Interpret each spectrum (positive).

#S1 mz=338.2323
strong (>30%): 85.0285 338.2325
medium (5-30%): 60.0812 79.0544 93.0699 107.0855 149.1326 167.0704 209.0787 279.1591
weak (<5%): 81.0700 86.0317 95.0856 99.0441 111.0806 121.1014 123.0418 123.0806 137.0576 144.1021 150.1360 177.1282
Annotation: Level 3: CAR 12:3 | C19H31NO4 | [M+H]+. Retention 3.7 min.
Peak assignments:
  60.0812 = C3H10N+
  79.0544 = C6H7+
  85.0285 = C4H5O2+
  93.0699 = C7H9+
  107.0855 = C8H11+
  121.1014 = C9H13+
  149.1326 = C11H17+
  167.0704 = C9H11O3+
  279.1591 = C16H23O4+ loss of C3H9N
  338.2325 = C19H32NO4+ (precursor)

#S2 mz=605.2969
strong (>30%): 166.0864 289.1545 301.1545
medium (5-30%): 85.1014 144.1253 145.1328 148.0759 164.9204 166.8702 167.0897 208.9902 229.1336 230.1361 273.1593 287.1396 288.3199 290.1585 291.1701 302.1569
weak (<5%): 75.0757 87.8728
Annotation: The ion is C33H41N4O7+. (p = 0.92). Retention 4.2 min.
Peak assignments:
  85.1014 = C6H13+
  145.1328 = C7H17N2O+
  148.0759 = C9H10NO+
  166.0864 = C9H12NO2+
  229.1336 = C14H17N2O+
  273.1593 = C16H21N2O2+
  287.1396 = C16H19N2O3+
  289.1545 = C16H21N2O3+
  291.1701 = C16H23N2O3+
  301.1545 = C17H21N2O3+

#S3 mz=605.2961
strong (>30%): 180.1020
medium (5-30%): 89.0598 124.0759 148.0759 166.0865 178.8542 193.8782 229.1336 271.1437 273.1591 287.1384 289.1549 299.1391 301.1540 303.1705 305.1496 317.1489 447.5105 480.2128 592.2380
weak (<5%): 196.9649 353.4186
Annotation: C33H41N4O7+; most likely C33H40N4O7 as [M+H]+. No structure assigned. (p = 0.94). Retention 3.8 min.
Peak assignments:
  124.0759 = C7H10NO+
  148.0759 = C9H10NO+
  166.0865 = C9H12NO2+
  180.1020 = C10H14NO2+
  229.1336 = C14H17N2O+
  271.1437 = C16H19N2O2+
  273.1591 = C16H21N2O2+
  287.1384 = C16H19N2O3+
  289.1549 = C16H21N2O3+
  299.1391 = C17H19N2O3+
  301.1540 = C17H21N2O3+
  303.1705 = C17H23N2O3+
  305.1496 = C16H21N2O4+
  317.1489 = C17H21N2O4+
  480.2128 = C26H30N3O6+

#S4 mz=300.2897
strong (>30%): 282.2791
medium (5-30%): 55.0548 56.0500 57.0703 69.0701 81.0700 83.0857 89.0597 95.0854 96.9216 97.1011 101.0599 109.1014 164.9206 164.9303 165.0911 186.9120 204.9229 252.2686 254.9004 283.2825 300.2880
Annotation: C18H38NO2+; most likely C18H37NO2 as [M+H]+. No structure assigned. (p = 0.76). Retention 4.8 min.
Peak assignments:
  55.0548 = C4H7+
  56.0500 = C3H6N+
  57.0703 = C4H9+
  69.0701 = C5H9+
  81.0700 = C6H9+
  83.0857 = C6H11+
  95.0854 = C7H11+
  97.1011 = C7H13+
  101.0599 = C5H9O2+
  109.1014 = C8H13+
  252.2686 = C17H34N+ loss of CH4O2
  282.2791 = C18H36NO+ loss of H2O
  300.2880 = C18H38NO2+ (precursor)
Ranked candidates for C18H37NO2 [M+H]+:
  3-dehydro-sphinganine, CCCCCCCCCCCCCCCC(=O)C(N)CO, p=0.07
  13-hydroxyoctadecanamide, CCCCCC(O)CCCCCCCCCCCC(N)=O, p=0.04
  10-hydroxyoctadecanamide, CCCCCCCCC(O)CCCCCCCCC(N)=O, p=0.04
  12-hydroxyoctadecanamide, CCCCCCC(O)CCCCCCCCCCC(N)=O, p=0.04
  not listed, p=0.81

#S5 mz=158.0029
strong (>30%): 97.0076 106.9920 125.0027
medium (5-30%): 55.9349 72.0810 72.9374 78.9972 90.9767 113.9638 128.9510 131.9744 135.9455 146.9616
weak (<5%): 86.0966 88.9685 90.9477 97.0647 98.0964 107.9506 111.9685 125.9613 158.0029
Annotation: Unknown. Retention 3.7 min.

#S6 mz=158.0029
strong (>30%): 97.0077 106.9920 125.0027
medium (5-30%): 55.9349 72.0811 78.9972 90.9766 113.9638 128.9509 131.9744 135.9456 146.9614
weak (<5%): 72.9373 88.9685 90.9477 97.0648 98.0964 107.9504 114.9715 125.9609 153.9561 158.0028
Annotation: Unknown. Retention 3.5 min.

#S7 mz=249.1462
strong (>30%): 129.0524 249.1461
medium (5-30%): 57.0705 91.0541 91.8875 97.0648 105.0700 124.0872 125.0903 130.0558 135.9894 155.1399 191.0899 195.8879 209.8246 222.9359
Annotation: C13H22NaO3+; most likely C13H22O3 as [M+Na]+. No structure assigned. This ion alone may not settle the call. (p = 0.90). Retention 3.3 min.
Peak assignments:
  57.0705 = C4H9+
  91.0541 = C7H7+
  97.0648 = C6H9O+
  105.0700 = C8H9+
  129.0524 = C4H10NaO3+
  249.1461 = C13H22NaO3+ (precursor)

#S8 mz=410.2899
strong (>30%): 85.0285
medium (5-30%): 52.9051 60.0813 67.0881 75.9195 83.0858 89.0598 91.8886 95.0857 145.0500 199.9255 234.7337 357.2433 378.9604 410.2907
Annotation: acylcarnitine; CAR 16:3;O; C23H39NO5; [M+H]+. Retention 4.4 min.
Peak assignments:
  60.0813 = C3H10N+
  83.0858 = C6H11+
  85.0285 = C4H5O2+
  95.0857 = C7H11+
  145.0500 = C6H9O4+
  357.2433 = C23H33O3+ loss of 2 H2O + NH3
  410.2907 = C23H40NO5+ (precursor)

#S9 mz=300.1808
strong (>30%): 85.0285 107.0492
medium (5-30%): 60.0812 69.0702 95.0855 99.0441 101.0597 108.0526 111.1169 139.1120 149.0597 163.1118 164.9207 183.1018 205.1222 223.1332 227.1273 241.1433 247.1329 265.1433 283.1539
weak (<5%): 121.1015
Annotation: Lipid: CAR 8:2;O (C15H25NO5, [M+H]+). Retention 3.3 min.
Peak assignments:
  60.0812 = C3H10N+
  69.0702 = C5H9+
  85.0285 = C4H5O2+
  95.0855 = C7H11+
  99.0441 = C5H7O2+
  101.0597 = C5H9O2+
  107.0492 = C7H7O+
  111.1169 = C8H15+
  121.1015 = C9H13+
  139.1120 = C9H15O+
  149.0597 = C9H9O2+
  163.1118 = C11H15O+
  183.1018 = C10H15O3+
  205.1222 = C13H17O2+ loss of C2H9NO3
  223.1332 = C13H19O3+ loss of C2H7NO2
  227.1273 = C12H19O4+ loss of C3H7NO
  241.1433 = C13H21O4+ loss of C2H5NO
  247.1329 = C15H19O3+ loss of 2 H2O + NH3
  265.1433 = C15H21O4+ loss of H2O + NH3
  283.1539 = C15H23O5+ loss of NH3

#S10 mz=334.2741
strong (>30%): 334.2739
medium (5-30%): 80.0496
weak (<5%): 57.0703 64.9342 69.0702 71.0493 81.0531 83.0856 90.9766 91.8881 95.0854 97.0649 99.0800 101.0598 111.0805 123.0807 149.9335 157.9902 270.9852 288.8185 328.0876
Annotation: The ion is C21H36NO2+. (p = 0.93). Retention 4.2 min.
Peak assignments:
  57.0703 = C4H9+
  69.0702 = C5H9+
  71.0493 = C4H7O+
  80.0496 = C5H6N+
  83.0856 = C6H11+
  95.0854 = C7H11+
  97.0649 = C6H9O+
  99.0800 = C6H11O+
  101.0598 = C5H9O2+
  111.0805 = C7H11O+
  123.0807 = C8H11O+
  334.2739 = C21H36NO2+ (precursor)

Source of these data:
Organism or sample type: Homo sapiens
Instrument: Q Exactive
This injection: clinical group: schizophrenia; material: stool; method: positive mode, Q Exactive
Project: Schizophrenia and aging study
Tags: Metabolomics, Stool, LC/MS
